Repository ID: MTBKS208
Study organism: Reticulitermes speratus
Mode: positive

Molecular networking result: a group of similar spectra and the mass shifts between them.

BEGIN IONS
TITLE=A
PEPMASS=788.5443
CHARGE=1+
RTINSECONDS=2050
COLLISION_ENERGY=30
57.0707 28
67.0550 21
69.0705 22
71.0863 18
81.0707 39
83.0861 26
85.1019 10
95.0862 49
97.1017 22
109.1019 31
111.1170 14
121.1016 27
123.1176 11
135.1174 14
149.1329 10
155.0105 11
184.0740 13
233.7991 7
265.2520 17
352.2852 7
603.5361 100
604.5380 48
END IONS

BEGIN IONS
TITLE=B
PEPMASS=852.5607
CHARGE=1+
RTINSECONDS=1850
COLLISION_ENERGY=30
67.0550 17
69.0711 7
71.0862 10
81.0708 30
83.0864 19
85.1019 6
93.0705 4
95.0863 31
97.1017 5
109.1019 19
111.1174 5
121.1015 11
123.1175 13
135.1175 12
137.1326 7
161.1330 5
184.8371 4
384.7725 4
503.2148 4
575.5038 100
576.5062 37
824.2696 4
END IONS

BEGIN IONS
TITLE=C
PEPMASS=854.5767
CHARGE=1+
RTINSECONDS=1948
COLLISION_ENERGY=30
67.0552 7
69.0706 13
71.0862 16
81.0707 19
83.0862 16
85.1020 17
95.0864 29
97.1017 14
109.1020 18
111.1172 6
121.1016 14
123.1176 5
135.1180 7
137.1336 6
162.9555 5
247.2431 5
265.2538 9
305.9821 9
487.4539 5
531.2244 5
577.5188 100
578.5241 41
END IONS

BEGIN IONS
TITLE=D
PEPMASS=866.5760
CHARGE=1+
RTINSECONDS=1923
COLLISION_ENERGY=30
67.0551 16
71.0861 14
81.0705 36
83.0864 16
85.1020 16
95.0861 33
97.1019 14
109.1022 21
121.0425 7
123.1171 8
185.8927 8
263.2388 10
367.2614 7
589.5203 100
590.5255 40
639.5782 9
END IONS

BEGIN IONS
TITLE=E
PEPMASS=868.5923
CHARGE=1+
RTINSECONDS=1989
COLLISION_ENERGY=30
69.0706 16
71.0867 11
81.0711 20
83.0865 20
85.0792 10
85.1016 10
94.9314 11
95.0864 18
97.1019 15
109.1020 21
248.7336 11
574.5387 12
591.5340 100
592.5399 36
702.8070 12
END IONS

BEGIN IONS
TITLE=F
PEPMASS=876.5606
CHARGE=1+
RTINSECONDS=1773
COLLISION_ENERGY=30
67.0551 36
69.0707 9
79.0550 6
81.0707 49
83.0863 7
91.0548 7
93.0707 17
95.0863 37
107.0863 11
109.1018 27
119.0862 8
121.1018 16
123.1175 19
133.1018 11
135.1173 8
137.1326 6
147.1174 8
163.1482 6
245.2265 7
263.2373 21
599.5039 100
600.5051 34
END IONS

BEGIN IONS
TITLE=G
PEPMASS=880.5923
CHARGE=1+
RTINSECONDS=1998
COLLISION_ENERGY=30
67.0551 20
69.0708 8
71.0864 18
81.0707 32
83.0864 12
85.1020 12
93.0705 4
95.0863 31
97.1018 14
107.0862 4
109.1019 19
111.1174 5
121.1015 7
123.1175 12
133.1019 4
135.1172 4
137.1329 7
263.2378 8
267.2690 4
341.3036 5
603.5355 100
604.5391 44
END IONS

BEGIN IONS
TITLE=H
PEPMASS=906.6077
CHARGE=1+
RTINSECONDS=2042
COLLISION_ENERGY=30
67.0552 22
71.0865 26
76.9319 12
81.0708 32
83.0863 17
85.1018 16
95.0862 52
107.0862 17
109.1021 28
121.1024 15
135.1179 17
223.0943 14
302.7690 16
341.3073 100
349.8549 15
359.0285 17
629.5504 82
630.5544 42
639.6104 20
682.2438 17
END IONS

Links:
G vs F: delta m/z 4.0317, +H4
G vs B: delta m/z 28.0317, +C2H4
G vs A: delta m/z 92.0481, +C3H8O3
G vs D: delta m/z 14.0163, +CH2
G vs E: delta m/z 12.0001, +C
H vs G: delta m/z 26.0153, +C2H2
C vs B: delta m/z 2.0160, +H2

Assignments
F: Assigned ions: 599.5039 C39H67O4+, 95.0863 C7H11+, 81.0707 C6H9+, 67.0551 C5H7+. PI 36:4, C45H79O13P, [M+NH4]+; phosphatidylinositol by its class-specific fragments.
G: Fragments are those of a phosphatidylinositol. Mass fits PI 36:2, C45H83O13P, as [M+NH4]+.
B: Fragments are those of a phosphatidylinositol. Mass fits PI 34:2, C43H79O13P, as [M+NH4]+.
A: phosphatidylserine; PS 36:2; C42H78NO10P; [M+H]+. Only the total of carbons and double bonds is known.
D: PI 35:2, C44H81O13P, [M+NH4]+; phosphatidylinositol by its class-specific fragments. Only the total of carbons and double bonds is known.
E: phosphatidylinositol; PI 35:1; C44H83O13P; [M+NH4]+.
H: phosphatidylinositol; PI 38:3; C47H85O13P; [M+NH4]+. Only the total of carbons and double bonds is known.
C: Lipid: PI 34:1 (C43H81O13P, [M+NH4]+).
